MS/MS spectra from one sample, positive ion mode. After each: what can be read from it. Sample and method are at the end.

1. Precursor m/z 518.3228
86.096	11	C5H12N+
104.107	100	C5H14NO+
105.111	10
146.981	8	C2H5NaO4P+
184.073	45
313.274	4	C19H37O3+
459.248	46	C21H41NaO7P+ (loss of C3H9N)
460.254	9
461.257	4
518.321	7	C24H50NNaO7P+ (precursor)
Annotation: C24H50NO7P, seen as [M+Na]+: LPC 16:0. RT 989 s.

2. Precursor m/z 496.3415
60.080	3
86.096	5	C5H12N+
104.107	78	C5H14NO+
105.110	3
124.997	2
184.074	100	C12H10NO+
185.077	5
478.329	5	C24H49NO6P+ (loss of H2O)
496.340	18	C24H51NO7P+ (precursor)
Annotation: [M+H]+ of LPC 16:0, C24H50NO7P (rule-based lipid annotation). Branching and the place of the chain on the backbone are not determined. RT 985 s.

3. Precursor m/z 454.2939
60.080	9
62.060	23	C2H8NO+
85.027	31
95.086	10	C7H11+
155.010	8	C3H8O5P+
216.058	6
221.224	6
282.273	9
313.275	100	C19H37O3+
314.279	27
Annotation: [M+H]+ of LPE 16:0, C21H44NO7P (rule-based lipid annotation). The spectrum gives chain length, not branching or attachment site. RT 1066 s.

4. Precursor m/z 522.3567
60.080	3
86.095	9
104.106	70	C5H14NO+
105.110	6
184.074	100	C5H15NO4P+
185.077	8
504.339	5
505.350	3
522.357	14	C26H53NO7P+ (precursor)
Annotation: Level 3: LPC 18:1 | C26H52NO7P | [M+H]+. The chain is known only by its carbons and double bonds. RT 1099 s.

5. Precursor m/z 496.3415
86.097	7	C5H12N+
104.107	71	C5H14NO+
105.109	3
184.074	100	C5H15NO4P+
185.076	5
478.328	5	C24H49NO6P+ (loss of H2O)
496.341	17	C24H51NO7P+ (precursor)
Annotation: [M+H]+ of LPC 16:0, C24H50NO7P (rule-based lipid annotation). RT 984 s.

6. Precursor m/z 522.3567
86.095	7
104.107	60	C5H14NO+
105.110	3
125.001	3
184.074	100	C5H15NO4P+
185.075	6
504.344	6	C26H51NO6P+ (loss of H2O)
505.351	2
522.355	15	C26H53NO7P+ (precursor)
Annotation: Lipid: LPC 18:1 (C26H52NO7P, [M+H]+). RT 1008 s.

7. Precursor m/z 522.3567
60.082	3
86.096	6	C5H12N+
104.107	67	C5H14NO+
105.112	3
184.074	100	C5H15NO4P+
185.076	5
258.106	3
504.342	3
505.349	3
522.357	17	C26H53NO7P+ (precursor)
Annotation: [M+H]+ of LPC 18:1, C26H52NO7P (rule-based lipid annotation). Double-bond position and branching are not determined. RT 1038 s.

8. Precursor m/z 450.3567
59.050	34	C3H7O+
71.085	66	C5H11+
85.029	55	C4H5O2+
107.008	71
219.206	42
238.123	35
311.258	81	C19H35O3+
313.277	75	C22H35N+•
391.284	100	C24H39O4+ (loss of C3H9N)
396.363	62
Annotation: Lipid: CAR 20:3 (C27H47NO4, [M+H]+). The chain is known only by its carbons and double bonds. RT 999 s.

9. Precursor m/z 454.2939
57.067	12
62.059	23	C2H8NO+
71.084	39
81.070	11	C6H9+
85.028	74	C4H5O2+
85.101	10	C6H13+
97.097	8
282.273	17
313.275	100	C19H37O3+
314.276	23
Annotation: lysophosphatidylethanolamine; LPE 16:0; C21H44NO7P; [M+H]+. RT 1036 s.

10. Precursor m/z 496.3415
86.096	6	C5H12N+
104.107	73	C5H14NO+
105.111	3
184.074	100	C5H15NO4P+
185.075	4
478.332	5
479.331	2
496.341	17	C24H51NO7P+ (precursor)
Annotation: Level 3: LPC 16:0 | C24H50NO7P | [M+H]+. RT 1045 s.

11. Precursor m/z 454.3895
60.080	24	C3H10N+
71.086	6	C5H11+
83.085	6	C6H11+
85.028	100	C4H5O2+
86.032	7
109.100	9
293.280	5
311.219	5	C18H31O4+
313.273	12	C19H37O3+
454.388	63	C27H52NO4+ (precursor)
Annotation: Level 3: CAR 20:1 | C27H51NO4 | [M+H]+. Double-bond position and branching are not determined. RT 1007 s.

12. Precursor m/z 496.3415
60.080	3
86.096	8	C5H12N+
104.107	69	C5H14NO+
105.110	2
184.074	100	C5H15NO4P+
185.077	4
258.109	2
313.273	2
478.331	5	C24H49NO6P+ (loss of H2O)
496.340	17	C24H51NO7P+ (precursor)
Annotation: Lipid: LPC 16:0 (C24H50NO7P, [M+H]+). The spectrum gives chain length, not branching or attachment site. RT 1076 s.

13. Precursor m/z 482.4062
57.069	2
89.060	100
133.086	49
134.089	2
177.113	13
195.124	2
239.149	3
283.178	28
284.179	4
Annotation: Likely formula C25H52O7 ([M+NH4]+, ion C25H56NO7+). RT 988 s.
Chance of each structure for C25H52O7 [M+NH4]+: CCCCCCCCCCCCCOCCOCCOCCOCCOCCOCCO: 28%; CCCCCCCCCCCC(C)OCCOCCOCCOCCOCCOCCO (in silico): 6%; not listed: 66%

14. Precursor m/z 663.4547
57.070	10
184.080	10
439.209	12
495.264	84	C30H40O4P+
496.270	21
551.329	100	C34H48O4P+
552.331	69
553.332	19
607.388	73	C38H56O4P+ (loss of C4H8)
608.395	30	C38H57O4P+•
Annotation: C42H63O4P, [M+H]+: Tris(2,4-di-tert-butylphenyl)phosphate or an isomer (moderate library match). CC(C)(C)c1ccc(OP(=O)(Oc2ccc(C(C)(C)C)cc2C(C)(C)C)Oc2ccc(C(C)(C)C)cc2C(C)(C)C)c(C(C)(C)C)c1. Belongs to Organic acids and derivatives / Organic phosphoric acids and derivatives. RT 1005 s.

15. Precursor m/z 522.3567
86.096	6	C5H12N+
104.107	63	C5H14NO+
105.111	2
184.074	100	C5H15NO4P+
185.077	5
504.346	3
522.355	13	C26H53NO7P+ (precursor)
Annotation: lysophosphatidylcholine; LPC 18:1; C26H52NO7P; [M+H]+. RT 1069 s.

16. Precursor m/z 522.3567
60.080	3
86.097	5	C5H12N+
104.107	55	C5H14NO+
105.110	4
125.001	3
184.074	100	C5H15NO4P+
185.075	6
339.293	2
504.346	4	C26H51NO6P+ (loss of H2O)
522.354	16	C26H53NO7P+ (precursor)
Annotation: LPC 18:1, C26H52NO7P, [M+H]+; lysophosphatidylcholine by its class-specific fragments. RT 1038 s.

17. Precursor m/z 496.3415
60.081	3
86.096	6	C5H12N+
104.107	69	C5H14NO+
105.110	4
184.074	100
185.076	4
313.274	2
478.327	4	C24H49NO6P+ (loss of H2O)
496.339	15	C24H51NO7P+ (precursor)
Annotation: lysophosphatidylcholine; LPC 16:0; C24H50NO7P; [M+H]+. The spectrum gives chain length, not branching or attachment site. RT 1075 s.

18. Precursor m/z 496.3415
86.097	9	C5H12N+
104.107	76	C5H14NO+
105.112	3
184.073	100	C5H15NO4P+
185.077	6
478.330	6	C24H49NO6P+ (loss of H2O)
496.340	15	C24H51NO7P+ (precursor)
Annotation: Level 3: LPC 16:0 | C24H50NO7P | [M+H]+. RT 1045 s.

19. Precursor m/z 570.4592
89.059	100	C4H9O2+
133.086	100	C6H13O3+
134.087	5
146.982	3
177.112	30	C8H17O4+
221.136	6
283.175	3
327.199	4
371.230	21
372.230	6
Annotation: Likely formula C29H60O9 ([M+NH4]+, ion C29H64NO9+). RT 987 s.
Chance of each structure for C29H60O9 [M+NH4]+: CCCCCCCCCCCC(C)OCCOCCOCCOCCOCCOCCOCCOCCO: 26%; CCCCCCCCCCCCCOCCOCCOCCOCCOCCOCCOCCOCCO: 14%; CCCCCCCCCCC(CC)OCCOCCOCCOCCOCCOCCOCCOCCO (in silico): 4%; CCCCCCC(CCCCCC)OCCOCCOCCOCCOCCOCCOCCOCCO (in silico): 3%; not listed: 53%

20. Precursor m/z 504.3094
60.078	11
62.058	23
67.052	16
81.068	16
107.086	15	C8H11+
109.100	31
135.118	15
272.244	14
363.290	100	C23H39O3+
364.292	42
Annotation: Lipid: LPE 20:3 (C25H46NO7P, [M+H]+). Double-bond position and branching are not determined. RT 1005 s.

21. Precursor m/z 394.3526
71.085	8	C5H11+
89.060	100
90.062	10
133.086	57
151.098	6
177.115	6
195.122	51	C8H19O5+
196.130	9
351.332	5
351.351	5
Annotation: Likely formula C21H44O5 ([M+NH4]+, ion C21H48NO5+). Class: Organooxygen compounds. RT 990 s.
Chance of each structure for C21H44O5 [M+NH4]+: 2-[2-[2-(2-tridecoxyethoxy)ethoxy]ethoxy]ethanol, CCCCCCCCCCCCCOCCOCCOCCOCCO: 13%; 2-[2-[2-(2-tridecan-7-yloxyethoxy)ethoxy]ethoxy]ethanol, CCCCCCC(CCCCCC)OCCOCCOCCOCCO: 6%; CCCCCCCCCCCC(C)OCCOCCOCCOCCO (in silico): 4%; not listed: 77%

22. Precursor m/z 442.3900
57.069	4
60.080	19	C3H10N+
72.084	3
85.028	100	C4H5O2+
85.100	4
86.032	3
144.101	3
165.088	3
383.314	7	C23H43O4+ (loss of C3H9N)
442.389	47	C26H52NO4+ (precursor)
Annotation: Level 3: CAR 19:0 | C26H51NO4 | [M+H]+. RT 1047 s.

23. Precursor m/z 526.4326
89.060	100
120.965	4
133.086	90
134.090	7
177.111	24
221.137	4
283.175	5	C12H27O7+
327.201	33	C14H31O8+
328.206	5
387.283	4
Annotation: Likely formula C27H56O8 ([M+NH4]+, ion C27H60NO8+). Class: Organooxygen compounds. RT 986 s.
Chance of each structure for C27H56O8 [M+NH4]+: CCCCCCCCCCCCCOCCOCCOCCOCCOCCOCCOCCO: 19%; CCCCCCCCCCCC(C)OCCOCCOCCOCCOCCOCCOCCO (in silico): 10%; not listed: 71%

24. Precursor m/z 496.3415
60.081	4	C3H10N+
86.096	7	C5H12N+
104.107	72	C5H14NO+
105.111	4
184.074	100	C5H15NO4P+
185.077	5
478.327	4
496.342	18	C24H51NO7P+ (precursor)
Annotation: Level 3: LPC 16:0 | C24H50NO7P | [M+H]+. RT 1015 s.

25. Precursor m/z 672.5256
89.060	100	C4H9O2+
90.063	6
131.070	4	C6H11O3+
133.087	76	C6H13O3+
134.086	8
177.113	24	C8H17O4+
178.119	6
221.140	10
459.282	17	C20H43O11+
460.283	6
Annotation: Likely formula C34H70O11 ([M+NH4]+, ion C34H74NO11+). Class: Organooxygen compounds. RT 1026 s.
Chance of each structure for C34H70O11 [M+NH4]+: CCCCCCCCCCCCCCOCCOCCOCCOCCOCCOCCOCCOCCOCCOCCO: 28%; CCCCCCCCCCCCC(C)OCCOCCOCCOCCOCCOCCOCCOCCOCCOCCO (in silico): 5%; not listed: 67%

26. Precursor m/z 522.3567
60.080	3
86.096	8	C5H12N+
104.107	62	C5H14NO+
105.110	4
184.074	100	C5H15NO4P+
185.077	8
504.346	4
522.354	15	C26H53NO7P+ (precursor)
Annotation: [M+H]+ of LPC 18:1, C26H52NO7P (rule-based lipid annotation). Double-bond position and branching are not determined. RT 1068 s.

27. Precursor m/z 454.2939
57.071	12
62.060	30	C2H8NO+
67.052	6
71.084	10
85.027	27	C4H5O2+
155.011	9	C3H8O5P+
239.234	5
282.281	8
313.273	100	C19H37O3+
314.278	19
Annotation: Level 3: LPE 16:0 | C21H44NO7P | [M+H]+. Branching and the place of the chain on the backbone are not determined. RT 1097 s.

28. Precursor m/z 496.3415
60.080	3
86.097	7	C5H12N+
104.107	68	C5H14NO+
105.110	3
184.074	100	C5H15NO4P+
185.076	6
478.328	5	C24H49NO6P+ (loss of H2O)
496.339	16	C24H51NO7P+ (precursor)
Annotation: Lipid: LPC 16:0 (C24H50NO7P, [M+H]+). The spectrum gives chain length, not branching or attachment site. RT 1015 s.

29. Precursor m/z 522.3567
60.081	3
86.096	4	C5H12N+
104.107	63	C5H14NO+
105.110	5
184.074	100
185.075	4
504.343	3
522.356	15	C26H53NO7P+ (precursor)
Annotation: Lipid: LPC 18:1 (C26H52NO7P, [M+H]+). RT 1099 s.

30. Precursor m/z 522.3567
86.096	8	C5H12N+
104.106	57	C5H14NO+
105.110	2
184.074	100	C5H15NO4P+
185.074	4
258.109	2
504.343	3
505.345	3
522.358	14	C26H53NO7P+ (precursor)
Annotation: Lipid: LPC 18:1 (C26H52NO7P, [M+H]+). RT 1007 s.

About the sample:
Source given for the study: Homo sapiens
Mass spectrometer: 6545 Q-TOF LC/MS
Title: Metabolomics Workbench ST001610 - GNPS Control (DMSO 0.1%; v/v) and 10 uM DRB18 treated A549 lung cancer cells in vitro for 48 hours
